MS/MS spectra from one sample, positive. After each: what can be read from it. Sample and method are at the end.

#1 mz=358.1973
116.0705 100 C5H10NO2+
225.1232 12 C11H17N2O3+
229.1548 10 C11H21N2O3+
166.0974 6 C8H12N3O+
159.0917 4
117.0738 3
129.1022 3
313.1033 3
Likely formula C16H27N3O6 ([M+H]+, ion C16H28N3O6+). Likely class: Carboxylic acids and derivatives. Confidence 0.97. Retention time: 152 s.
Candidates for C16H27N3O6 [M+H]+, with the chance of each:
Glu-Ile-Pro, CCC(C)C(NC(=O)C(N)CCC(=O)O)C(=O)N1CCCC1C(=O)O (5%)
Glu-Leu-Pro, CC(C)CC(NC(=O)C(N)CCC(=O)O)C(=O)N1CCCC1C(=O)O (5%)
other (90%)

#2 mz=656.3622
340.1866 100
656.3615 51 precursor
227.1026 40 C10H15N2O4+
211.1440 31 C11H19N2O2+
543.2769 28 C23H39N6O9+
425.2758 26
453.2708 26
468.2454 24 C21H34N5O7+
183.1492 23 C10H19N2O+
581.3293 19 C27H45N6O8+ loss of C2H5NO2
242.1499 16 C11H20N3O3+
129.1021 14 C6H13N2O+
317.1817 13 C13H25N4O5+
470.2973 12
187.0712 11 C7H11N2O4+
204.0978 11 C7H14N3O4+
225.1233 9 C11H17N2O3+
197.1281 9 C10H17N2O2+
186.0871 9 C7H12N3O3+
199.1076 8 C9H15N2O3+
341.1898 8
243.1337 8 C11H19N2O4+
353.1816 7
312.1917 7
322.1762 7
553.3343 7 C26H45N6O7+
300.1549 7 C13H22N3O5+
215.1391 6 C10H19N2O3+
Likely formula C29H49N7O10 ([M+H]+, ion C29H50N7O10+). Confidence 0.91. Retention time: 154 s.

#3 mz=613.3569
284.1240 100 C12H18N3O5+
397.2081 96 C18H29N4O6+
383.1924 82 C17H27N4O6+
514.2869 76 C23H40N5O8+ loss of C5H9NO
613.3582 62 precursor
468.2816 45 C22H38N5O6+
496.2765 42 C23H38N5O7+
369.2130 37
129.1022 30 C6H13N2O+
169.1335 29 C9H17N2O+
197.1284 27 C10H17N2O2+
155.0814 21 C7H11N2O2+
116.0707 21 C5H10NO2+
355.1976 21
300.1551 17 C13H22N3O5+
325.1866 17
215.1394 12 C10H19N2O3+
229.1549 12 C11H21N2O3+
399.2237 12 C18H31N4O6+
229.1185 11
212.1027 10 C9H14N3O3+
213.1230 8 C10H17N2O3+
102.0549 8 C4H8NO2+
110.0712 8 C5H8N3+
231.1700 8 C11H23N2O3+
308.1598 8 C15H22N3O4+
243.1336 8 C11H19N2O4+
136.0756 8 C8H10NO+
Likely formula C28H48N6O9 ([M+H]+, ion C28H49N6O9+). Confidence 0.92. Retention time: 155 s.

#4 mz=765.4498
226.1549 100 C11H20N3O2+
341.2183 42
129.1022 31 C6H13N2O+
765.4504 19 precursor
537.3394 17
326.1708 14
197.1284 10 C10H17N2O2+
244.1655 9 C11H22N3O3+
169.1334 8 C9H17N2O+
700.3372 6
255.1082 5
650.4244 5 C32H56N7O7+
227.1587 5
229.1183 5 C10H17N2O4+
229.1545 4 C11H21N2O3+
342.2220 4
201.1232 3
422.2769 3
538.3431 3
701.3416 3
116.0704 3
699.3334 3
213.1233 2
245.1685 2
183.1240 2
651.4274 2
227.1136 2
Likely formula C36H60N8O10 ([M+H]+, ion C36H61N8O10+). Confidence 0.97. Retention time: 156 s.

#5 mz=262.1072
262.1071 100 precursor
244.0966 41 C14H14NO3+ loss of H2O
212.0704 27 C13H10NO2+ loss of CH6O2
202.0860 26 C12H12NO2+ loss of C2H4O2
184.0755 5 C12H10NO+ loss of C2H6O3
245.1000 3
213.0738 2
203.0891 2
Likely formula C14H15NO4 ([M+H]+, ion C14H16NO4+). Confidence 0.96. Retention time: 157 s.

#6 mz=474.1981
159.0917 100 C10H11N2+
229.1546 34 C11H21N2O3+
285.1231 20 C16H17N2O3+
116.0705 18 C5H10NO2+
341.1243 12 C17H17N4O4+
187.0865 12 C11H11N2O+
391.1650 8
302.1497 7 C16H20N3O3+
129.1021 6 C6H13N2O+
160.0949 5
284.1027 5 C15H14N3O3+
120.0807 5 C8H10N+
219.0797 4
171.0762 3
359.1354 3
323.1138 3
130.0651 3
132.0807 3
170.0599 2
173.0555 2
213.1233 2
230.0772 2
286.1264 2
263.1391 2
Likely formula C22H27N5O7 ([M+H]+, ion C22H28N5O7+). Confidence 0.98. Retention time: 158 s.
Candidates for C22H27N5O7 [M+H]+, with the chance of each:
NCC(=O)NC(CC(=O)O)C(=O)NC(Cc1c[nH]c2ccccc12)C(=O)N1CCCC1C(=O)O (in silico) (22%)
other (78%)

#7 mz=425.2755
211.1440 100 C11H19N2O2+
197.1284 71 C10H17N2O2+
310.2123 57 C16H28N3O3+
116.0706 38 C5H10NO2+
183.1492 37 C10H19N2O+
215.1391 24 C10H19N2O3+
169.1335 21 C9H17N2O+
425.2768 20 precursor
312.1917 14 C15H26N3O4+
229.1548 10 C11H21N2O3+
120.0807 9 C8H10N+
129.1022 9 C6H13N2O+
213.1234 9 C10H17N2O3+
326.2074 6 C16H28N3O4+ loss of C5H9NO
311.2155 6
110.0713 6 C5H8N3+
212.1473 5
201.1232 4 C9H17N2O3+
282.2179 4 C15H28N3O2+
130.0862 4
130.0651 3
166.0862 3
241.1547 3
175.1191 3
198.1316 3
159.0916 3
136.0757 3
147.1128 2
Likely formula C21H36N4O5 ([M+H]+, ion C21H37N4O5+). Confidence 0.97. Retention time: 159 s.
Candidates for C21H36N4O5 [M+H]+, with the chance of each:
CC(C)CC(N)C(=O)N1CCCC1C(=O)NC(C(=O)N1CCCC1C(=O)O)C(C)C (in silico) (14%)
CCC(C)C(N)C(=O)N1CCCC1C(=O)NC(C(=O)N1CCCC1C(=O)O)C(C)C (in silico) (4%)
other (82%)

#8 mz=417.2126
155.0815 100 C7H11N2O2+
127.0865 46 C6H11N2O+
120.0807 45 C8H10N+
302.1498 31 C16H20N3O3+
116.0706 28 C5H10NO2+
274.1548 18 C15H20N3O2+
201.1233 12 C9H17N2O3+
263.1389 11 C14H19N2O3+
143.1180 5 C7H15N2O+
129.1022 3
417.2132 3 precursor
156.0849 3
274.1180 3
188.0705 3
303.1536 2
229.1181 2
Likely formula C21H28N4O5 ([M+H]+, ion C21H29N4O5+). Confidence 0.99. Retention time: 162 s.
Candidates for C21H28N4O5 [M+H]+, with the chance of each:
NCC(=O)N1CCCC1C(=O)NC(Cc1ccccc1)C(=O)N1CCCC1C(=O)O (in silico) (16%)
other (84%)

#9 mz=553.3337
229.1547 100 C11H21N2O3+
212.1029 39 C9H14N3O3+
325.1869 37 C15H25N4O4+
553.3342 33 precursor
440.2502 29 C20H34N5O6+
211.1440 22 C11H19N2O2+
183.1491 16 C10H19N2O+
309.1436 15 C15H21N2O5+
326.1709 14 C15H24N3O5+
343.1976 14 C15H27N4O5+
267.1338 8 C13H19N2O4+
230.1582 7
195.0762 5 C9H11N2O3+
423.2233 5 C20H31N4O6+
307.1761 5
184.1080 5 C8H14N3O2+
308.1606 5 C15H22N3O4+
441.2541 5
326.1900 4
129.1021 3
405.2131 3
213.1229 3
116.0707 3
536.3080 3
377.2182 3
422.2397 2
120.0806 2
239.1390 2
Likely formula C26H44N6O7 ([M+H]+, ion C26H45N6O7+). Confidence 1.00. Retention time: 162 s.

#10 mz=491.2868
229.1546 100 C11H21N2O3+
213.1232 14 C10H17N2O3+
235.1440 10 C13H19N2O2+
230.1581 6
136.0756 5 C8H10NO+
116.0706 3
263.1390 3
Ion formula C25H39N4O6+; adduct and structure open. Likely class: Carboxylic acids and derivatives. Confidence 0.99. Retention time: 164 s.

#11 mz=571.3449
183.1490 100 C10H19N2O+
401.2391 78 C18H33N4O6+
211.1438 56 C11H19N2O2+
282.1809 47 C14H24N3O3+
452.2863 16 C22H38N5O5+
381.2493 16
353.2541 15
268.1653 11 C13H22N3O3+
424.2913 11
402.2424 11
353.2188 9
383.2285 7 C18H31N4O5+
184.1523 6
310.2121 5 C16H28N3O3+
239.1750 5 C13H23N2O2+
283.1844 4
571.3447 4 precursor
171.1126 4
212.1474 4
191.1023 3
407.2648 3
453.2893 3
173.0919 3
185.1282 2
254.1860 2
325.2233 2
382.2528 2
365.2180 2
Likely formula C26H46N6O8 ([M+H]+, ion C26H47N6O8+). Likely class: Polypeptides. Confidence 1.00. Retention time: 165 s.

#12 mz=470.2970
183.1491 100 C10H19N2O+
300.1916 100 C14H26N3O4+
211.1440 81 C11H19N2O2+
203.1389 12 C9H19N2O3+
227.1025 11 C10H15N2O4+
268.1654 11 C13H22N3O3+
353.2544 11 C18H33N4O3+
381.2494 9 C19H33N4O4+ loss of C3H7NO2
301.1951 8
249.0866 8 C12H13N2O4+
129.1021 7 C6H13N2O+
184.1524 6
116.0706 5 C5H10NO2+
171.1126 5 C8H15N2O2+
143.1179 5 C7H15N2O+
282.1809 5 C14H24N3O3+
212.1476 5
229.1546 3
239.1750 3
371.2292 3
213.1231 3
407.1711 3
199.1073 3
340.1859 2
169.0971 2
120.0808 2
Likely formula C22H39N5O6 ([M+H]+, ion C22H40N5O6+). Confidence 0.99. Retention time: 165 s.
Candidates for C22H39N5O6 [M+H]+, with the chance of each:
CC(C)CC(NC(=O)C1CCCN1C(=O)C(C)NC(=O)C(N)C(C)C)C(=O)NC(C)C(=O)O (in silico) (5%)
CCC(C)C(NC(=O)C1CCCN1C(=O)C(NC(=O)C(C)N)C(C)C)C(=O)NC(C)C(=O)O (4%)
CCC(C)C(NC(=O)C1CCCN1C(=O)C(C)NC(=O)C(N)C(C)C)C(=O)NC(C)C(=O)O (in silico) (3%)
other (88%)

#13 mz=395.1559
335.1236 100 C16H19N2O6+ loss of CH4N2O
291.1337 69 C15H19N2O4+
378.1294 49 C17H20N3O7+ loss of NH3
352.1501 33 C16H22N3O6+ loss of HNCO
175.0865 32 C10H11N2O+
219.0765 21 C11H11N2O3+
217.0971 16 C12H13N2O2+
218.0922 13 C11H12N3O2+
147.0916 12 C9H11N2+
247.1438 11 C14H19N2O2+
336.1269 10
159.0917 9 C10H11N2+
117.0546 9 C5H9O3+
120.0807 9 C8H10N+
129.1021 9 C6H13N2O+
201.1231 8 C9H17N2O3+
281.1128 8 C13H17N2O5+
229.1183 7 C10H17N2O4+
334.1399 7 C16H20N3O5+ loss of CH3NO2
166.0864 6 C9H12NO2+
189.1021 6 C11H13N2O+
292.1378 6
116.0706 5 C5H10NO2+
185.1072 5 C12H13N2+
273.1235 5 C15H17N2O3+
252.1339 5 C12H18N3O3+
235.1075 5 C12H15N2O3+
173.1071 4 C11H13N2+
Likely formula C17H22N4O7 ([M+H]+, ion C17H23N4O7+). Confidence 0.92. Retention time: 165 s.
Candidates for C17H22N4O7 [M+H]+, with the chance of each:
Cc1cc2nc(C(=O)NC(N)=O)c(=O)n(CC(O)C(O)C(O)CO)c2cc1C (in silico) (11%)
other (89%)

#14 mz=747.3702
129.1021 100 C6H13N2O+
747.3663 64 precursor
159.0916 62 C10H11N2+
260.1967 44 C12H26N3O3+
302.1131 42 C15H16N3O4+
244.1290 29 C10H18N3O4+
226.1186 26 C10H16N3O3+
375.2239 19
488.1781 19 C22H26N5O8+
285.0871 19
561.3017 18
430.2082 17
187.0712 17 C7H11N2O4+
213.1237 14 C10H17N2O3+
413.1819 13
116.0704 12 C5H10NO2+
120.0808 12 C8H10N+
632.3375 12
729.3551 11 C34H49N8O10+ loss of H2O
634.2833 11 C28H40N7O10+
373.1505 11
229.1542 9 C11H21N2O3+
217.1180 8 C9H17N2O4+
110.0711 8 C5H8N3+
130.0650 8 C9H8N+
102.0549 8 C4H8NO2+
412.1990 7 C21H26N5O4+
166.0865 6 C9H12NO2+
Likely formula C34H50N8O11 ([M+H]+, ion C34H51N8O11+). Likely class: Polypeptides. Confidence 0.93. Retention time: 166 s.

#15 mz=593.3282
593.3268 100 precursor
492.2790 16
531.3259 8 C25H44N6NaO5+ loss of CH2O3
446.2733 5
129.1021 4 C6H13N2O+
575.3171 4 C26H44N6NaO7+ loss of H2O
549.3012 4
120.0808 4 C8H10N+
116.0706 4 C5H10NO2+
213.1229 4 C10H17N2O3+
474.2703 3
136.0758 2 C8H10NO+
493.2811 2
229.1545 2 C11H21N2O3+
110.0712 2 C5H8N3+
263.1388 2 C14H19N2O3+
195.1489 2 C11H19N2O+
187.1074 1 C8H15N2O3+
231.0974 1
197.1283 1 C10H17N2O2+
532.3289 1
215.1393 1 C10H19N2O3+
182.0811 1 C9H12NO3+
421.2421 1
166.0862 1 C9H12NO2+
227.1021 1
201.1229 1 C9H17N2O3+
213.0870 1
Likely formula C26H46N6O8 ([M+Na]+, ion C26H46N6NaO8+). This ion alone may not settle the call. Confidence 0.92. Retention time: 166 s.

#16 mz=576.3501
251.1501 100
211.1440 99 C11H19N2O2+
223.1552 53
326.2071 39
183.1491 35 C10H19N2O+
116.0705 25 C5H10NO2+
110.0712 23 C5H8N3+
461.2866 17 C23H37N6O4+
229.1545 7 C11H21N2O3+
212.1477 6
252.1541 6
576.3501 5 precursor
178.1337 5 C10H16N3+
439.2917 4 C22H39N4O5+
433.2914 4
324.2278 4
224.1586 3
129.1021 3
327.2105 3
138.0661 3
120.0807 3
206.1287 3
462.2898 3
319.2120 3
184.1525 2
392.2283 2
Likely formula C28H45N7O6 ([M+H]+, ion C28H46N7O6+). Confidence 1.00. Retention time: 166 s.
Candidates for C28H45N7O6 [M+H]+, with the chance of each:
CC(C)CC(NC(=O)C1CCCN1C(=O)C(CC(C)C)NC(=O)C(N)Cc1cnc[nH]1)C(=O)N1CCCC1C(=O)O (13%)
CCC(C)C(NC(=O)C1CCCN1C(=O)C(NC(=O)C(N)Cc1cnc[nH]1)C(C)CC)C(=O)N1CCCC1C(=O)O (in silico) (4%)
CCC(C)C(NC(=O)C(N)Cc1cnc[nH]1)C(=O)N1CCCC1C(=O)NC(CC(C)C)C(=O)N1CCCC1C(=O)O (in silico) (3%)
other (80%)

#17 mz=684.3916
230.1134 100 C9H16N3O4+
243.1338 61 C11H19N2O4+
356.2178 45
213.0868 9 C9H13N2O4+
185.1647 8 C10H21N2O+
231.1169 7
215.1389 6 C10H19N2O3+
329.1815 6
213.1233 5 C10H17N2O3+
427.2911 5
342.2018 5 C16H28N3O5+
129.1022 4 C6H13N2O+
133.0606 4 C4H9N2O3+
116.0705 4 C5H10NO2+
357.2213 4
244.1381 3
213.1595 3
211.1440 3
455.2858 2
328.2231 2
197.1284 2
110.0712 2
229.1550 2
120.0808 2
Likely formula C31H53N7O10 ([M+H]+, ion C31H54N7O10+). Confidence 0.92. Retention time: 167 s.

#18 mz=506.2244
263.1388 100 C14H19N2O3+
213.1232 33 C10H17N2O3+
343.1287 15 C18H19N2O5+
167.0815 11 C8H11N2O2+
112.0392 10 C5H6NO2+
116.0705 10 C5H10NO2+
226.0821 9 C9H12N3O4+
264.1425 8
129.1021 7 C6H13N2O+
278.1133 7 C13H16N3O4+
471.1874 6 C23H27N4O7+ loss of H2O + NH3
120.0807 5 C8H10N+
267.1163 4
136.0756 4 C8H10NO+
244.0927 3
296.1235 3
301.1182 3
217.1338 3
110.0713 3
489.1970 2
139.0864 2
263.1756 2
166.0862 2
291.1696 2
332.1605 2
212.1026 2
Likely formula C23H31N5O8 ([M+H]+, ion C23H32N5O8+). Confidence 0.95. Retention time: 167 s.
Candidates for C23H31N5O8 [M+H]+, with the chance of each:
CC(=O)NC(CO)C(=O)NC(CC(N)=O)C(=O)N1CCCC1C(=O)NC(Cc1ccccc1)C(=O)O (in silico) (16%)
other (84%)

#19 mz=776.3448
203.1025 100 C8H15N2O4+
340.1502 67
411.1873 61
383.1924 44
136.0756 21 C8H10NO+
225.1233 16 C11H17N2O3+
366.1658 10
197.1283 8 C10H17N2O2+
412.1905 6
341.1537 4
365.1818 4
204.1061 4
384.1960 4
159.0763 3
187.0712 3
261.1231 3
458.1924 2
185.0919 2
Likely formula C35H49N7O13 ([M+H]+, ion C35H50N7O13+). Confidence 0.96. Retention time: 168 s.
Candidates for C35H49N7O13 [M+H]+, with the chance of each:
CC(C)CC(NC(=O)C1CCC(=O)N1)C(=O)NC(CC(=O)O)C(=O)NC(C)C(=O)NC(Cc1ccc(O)cc1)C(=O)N1CCCC1C(=O)NC(CO)C(=O)O (in silico) (10%)
other (90%)

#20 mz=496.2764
351.2024 100 C17H27N4O4+
266.1133 61 C12H16N3O4+
183.1490 40 C10H19N2O+
352.2057 10
379.1972 8 C18H27N4O5+
211.1439 6 C11H19N2O2+
238.1184 4 C11H16N3O3+
328.2228 4 C16H30N3O4+
267.1170 4
183.0763 3
Likely formula C23H37N5O7 ([M+H]+, ion C23H38N5O7+). Likely class: Polypeptides. Confidence 0.99. Retention time: 169 s.
Candidates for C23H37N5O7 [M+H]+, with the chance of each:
CCC(C)C(NC(=O)C1CCCN1C(=O)CNC(=O)C1CCC(=O)N1)C(=O)NC(C(=O)O)C(C)C (in silico) (15%)
CC(C)CC(NC(=O)C1CCCN1C(=O)CNC(=O)C1CCC(=O)N1)C(=O)NC(C(=O)O)C(C)C (in silico) (4%)
other (81%)

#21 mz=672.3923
401.2392 100
183.1491 54 C10H19N2O+
282.1810 52 C14H24N3O3+
211.1439 51 C11H19N2O2+
353.2181 27
464.2865 26
535.3233 25
482.2970 20
294.1809 15 C15H24N3O3+
365.2180 15
553.3339 13 C26H45N6O7+
383.2286 13
201.1231 12 C9H17N2O3+
472.2764 11 C21H38N5O7+
402.2425 10
325.2231 9
454.3022 8
272.1602 8 C12H22N3O4+
254.1860 6 C13H24N3O2+
169.0970 6 C8H13N2O2+
254.1497 6 C12H20N3O3+
411.2598 6
351.2023 6
436.2916 6
312.1914 5
454.2660 5
340.2228 5
173.1283 5 C8H17N2O2+
Likely formula C30H53N7O10 ([M+H]+, ion C30H54N7O10+). Confidence 0.98. Retention time: 170 s.

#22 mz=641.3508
229.1547 100 C11H21N2O3+
641.3506 78 precursor
413.2029 75 C18H29N4O7+
300.1189 41 C12H18N3O6+
528.2662 35 C23H38N5O9+
183.1492 24 C10H19N2O+
316.1866 22 C14H26N3O5+
385.2081 21
326.1711 20 C15H24N3O5+
395.1924 20
213.0868 19 C9H13N2O4+
211.1440 19 C11H19N2O2+
623.3400 16 C29H47N6O9+ loss of H2O
510.2558 15 C23H36N5O8+
282.1082 14 C12H16N3O5+
185.0920 12 C8H13N2O3+
298.1757 7 C14H24N3O4+
414.2065 7
213.1233 7 C10H17N2O3+
116.0706 5 C5H10NO2+
129.1023 5 C6H13N2O+
308.1606 4 C15H22N3O4+
367.1973 4
529.2694 4
351.1668 4
203.0664 4 C7H11N2O5+
157.0972 4 C7H13N2O2+
230.1583 4
Likely formula C29H48N6O10 ([M+H]+, ion C29H49N6O10+). Confidence 0.94. Retention time: 171 s.

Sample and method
Source: Streptomyces sp.
Mass spectrometer: Q Exactive
Preparation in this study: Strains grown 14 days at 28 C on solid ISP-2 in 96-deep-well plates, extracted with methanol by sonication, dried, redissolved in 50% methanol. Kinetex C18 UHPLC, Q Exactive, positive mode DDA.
Medium: ISP-2 agar
Method: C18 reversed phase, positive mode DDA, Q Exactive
Time: 14 days
Material: culture extract
Extract: methanol
Dataset: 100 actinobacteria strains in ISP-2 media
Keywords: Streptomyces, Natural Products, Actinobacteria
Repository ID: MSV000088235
